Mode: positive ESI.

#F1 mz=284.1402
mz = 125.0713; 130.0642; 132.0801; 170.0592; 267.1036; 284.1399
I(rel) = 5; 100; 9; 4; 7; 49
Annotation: [M+H]+ of C16H17N3O2: cyclo(L-Trp-L-Pro), O=C1NC(Cc2c[nH]c3ccccc23)C(=O)N2CCCC12, or an isomer much like it. Class: Carboxylic acids and derivatives. Estimated probability 0.96. It comes off at 2.1 min.
Structure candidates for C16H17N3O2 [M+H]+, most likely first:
96% cyclo(L-Trp-L-Pro), O=C1NC(Cc2c[nH]c3ccccc23)C(=O)N2CCCC12
4% other

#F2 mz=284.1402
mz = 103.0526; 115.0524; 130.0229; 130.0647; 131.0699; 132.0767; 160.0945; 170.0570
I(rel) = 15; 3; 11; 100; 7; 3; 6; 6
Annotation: [M+H]+ of cyclo(L-Trp-L-Pro) (C16H17N3O2); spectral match. C1(Cc2c[nH]c3ccccc23)NC(=O)C2CCCN2C1=O. (Carboxylic acids and derivatives). It comes off at 2.1 min.

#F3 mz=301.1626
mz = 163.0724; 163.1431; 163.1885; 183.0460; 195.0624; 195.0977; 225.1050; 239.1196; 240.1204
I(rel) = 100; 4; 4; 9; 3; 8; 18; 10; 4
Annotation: Ion C11H21N6O4+, likely [M+H]+ of C11H20N6O4; structure open. Estimated probability 0.91. It comes off at 2.2 min.
Structure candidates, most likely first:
18% COCNc1nc(N(CO)COC)nc(N(CO)COC)n1 as [M+H-H2O]+
7% COCNc1nc(NC(C)=O)nc(N(COC)COC)n1 as [M+H]+
6% COCN(CO)c1nc(NCO)nc(N(COC)COC)n1 as [M+H-H2O]+
4% COCNc1nc(N(C)COC)nc(N(C=O)COC)n1 as [M+H]+
65% other

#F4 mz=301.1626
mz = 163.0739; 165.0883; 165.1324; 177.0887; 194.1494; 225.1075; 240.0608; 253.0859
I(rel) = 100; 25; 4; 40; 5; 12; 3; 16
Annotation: Ion C11H21N6O4+, likely [M+H]+ of C11H20N6O4; structure open. Estimated probability 0.91. It comes off at 2.2 min.
Structure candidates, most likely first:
18% COCNc1nc(N(CO)COC)nc(N(CO)COC)n1 as [M+H-H2O]+
7% COCNc1nc(NC(C)=O)nc(N(COC)COC)n1 as [M+H]+
6% COCN(CO)c1nc(NCO)nc(N(COC)COC)n1 as [M+H-H2O]+
4% COCNc1nc(N(C)COC)nc(N(C=O)COC)n1 as [M+H]+
65% other

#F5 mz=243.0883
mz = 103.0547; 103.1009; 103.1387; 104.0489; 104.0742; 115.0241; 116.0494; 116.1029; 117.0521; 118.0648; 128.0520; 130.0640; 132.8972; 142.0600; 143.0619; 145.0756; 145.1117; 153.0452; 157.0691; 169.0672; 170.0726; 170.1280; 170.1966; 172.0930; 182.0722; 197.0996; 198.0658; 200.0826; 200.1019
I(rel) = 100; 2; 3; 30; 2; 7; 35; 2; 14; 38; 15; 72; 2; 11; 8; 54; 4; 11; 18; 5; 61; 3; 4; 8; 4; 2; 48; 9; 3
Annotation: Level 3: C12H10N4O2 | [M+H]+ | lumichrome or isomer | Cc1cc2nc3nc(O)nc(O)c3nc2cc1C. Compound class: Organoheterocyclic compounds / Pteridines and derivatives. It comes off at 2.2 min.

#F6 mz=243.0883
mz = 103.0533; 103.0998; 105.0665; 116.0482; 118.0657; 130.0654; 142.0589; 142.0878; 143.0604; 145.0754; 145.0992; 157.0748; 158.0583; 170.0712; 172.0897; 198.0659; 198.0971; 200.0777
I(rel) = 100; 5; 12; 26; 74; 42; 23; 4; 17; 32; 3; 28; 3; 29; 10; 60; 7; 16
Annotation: Formula C12H10N4O2, ion [M+H]+. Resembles lumichrome (Cc1cc2nc3nc(O)nc(O)c3nc2cc1C) but not peak for peak; possibly an isomer. Class: Organoheterocyclic compounds / Pteridines and derivatives. It comes off at 2.2 min.

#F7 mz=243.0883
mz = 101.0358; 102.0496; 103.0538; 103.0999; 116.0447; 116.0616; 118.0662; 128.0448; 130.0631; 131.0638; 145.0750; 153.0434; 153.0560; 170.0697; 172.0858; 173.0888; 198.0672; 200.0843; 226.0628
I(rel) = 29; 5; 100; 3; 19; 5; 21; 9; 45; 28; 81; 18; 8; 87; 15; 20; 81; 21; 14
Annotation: Formula C12H10N4O2, ion [M+H]+. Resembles lumichrome (c1(C)cc2nc3c(O)nc(O)nc3nc2cc1C) but not peak for peak; possibly an isomer. Compound class: Organoheterocyclic compounds > Pteridines and derivatives. It comes off at 2.2 min.

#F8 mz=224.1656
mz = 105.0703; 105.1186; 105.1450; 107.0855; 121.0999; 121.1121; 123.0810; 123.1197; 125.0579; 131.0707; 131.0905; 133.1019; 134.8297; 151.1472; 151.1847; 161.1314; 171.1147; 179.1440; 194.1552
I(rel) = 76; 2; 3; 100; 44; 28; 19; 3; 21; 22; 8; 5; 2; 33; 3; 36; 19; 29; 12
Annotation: Composition C13H22NO2+; not identified further. Estimated probability 0.97. It comes off at 2.3 min.

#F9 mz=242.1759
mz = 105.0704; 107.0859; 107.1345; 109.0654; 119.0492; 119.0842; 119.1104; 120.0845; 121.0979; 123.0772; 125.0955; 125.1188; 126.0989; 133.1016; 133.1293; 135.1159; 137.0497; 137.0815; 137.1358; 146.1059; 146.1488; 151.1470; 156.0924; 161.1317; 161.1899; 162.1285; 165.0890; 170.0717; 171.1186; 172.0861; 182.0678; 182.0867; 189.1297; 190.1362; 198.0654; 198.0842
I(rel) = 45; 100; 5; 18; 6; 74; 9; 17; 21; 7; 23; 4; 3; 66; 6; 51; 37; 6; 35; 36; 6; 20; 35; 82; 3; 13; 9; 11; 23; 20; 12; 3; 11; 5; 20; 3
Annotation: Composition C13H24NO3+; not identified further. Estimated probability 0.90. It comes off at 2.3 min.

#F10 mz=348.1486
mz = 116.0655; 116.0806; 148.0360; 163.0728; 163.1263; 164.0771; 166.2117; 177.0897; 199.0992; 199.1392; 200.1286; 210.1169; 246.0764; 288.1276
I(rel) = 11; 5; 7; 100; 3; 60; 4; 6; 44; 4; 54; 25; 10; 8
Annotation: Not annotated. It comes off at 2.4 min.

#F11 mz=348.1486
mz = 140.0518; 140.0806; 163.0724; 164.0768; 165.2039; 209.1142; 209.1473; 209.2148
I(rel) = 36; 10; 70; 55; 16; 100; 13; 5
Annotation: Not annotated. It comes off at 2.4 min.

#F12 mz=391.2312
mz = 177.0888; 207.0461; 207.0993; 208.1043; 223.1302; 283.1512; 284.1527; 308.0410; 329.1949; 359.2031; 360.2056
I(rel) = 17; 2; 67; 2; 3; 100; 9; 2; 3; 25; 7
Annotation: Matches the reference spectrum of Hexa(methoxymethyl)melamine. Formula C15H30N6O6, ion [M+H]+, structure COCN(COC)c1nc(N(COC)COC)nc(N(COC)COC)n1. Belongs to Organic nitrogen compounds / Organonitrogen compounds. It comes off at 2.7 min.

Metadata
Sample origin: Salinispora pacifica
MS platform: 6520 Quadrupole Time-of-Flight LC/MS
Preparation in this study: Cultures grown in A1 medium, extracted with ethyl acetate at day 7 and 12; LC-MS on an Agilent 6520 Q-TOF, positive ionization.
Sample: medium: A1 medium; setting: isolation site: Hawaii; strain: CNT_855; time: day 7; extract: ethyl acetate
Study: Salinispora chemotyping project
Tags: salinispora
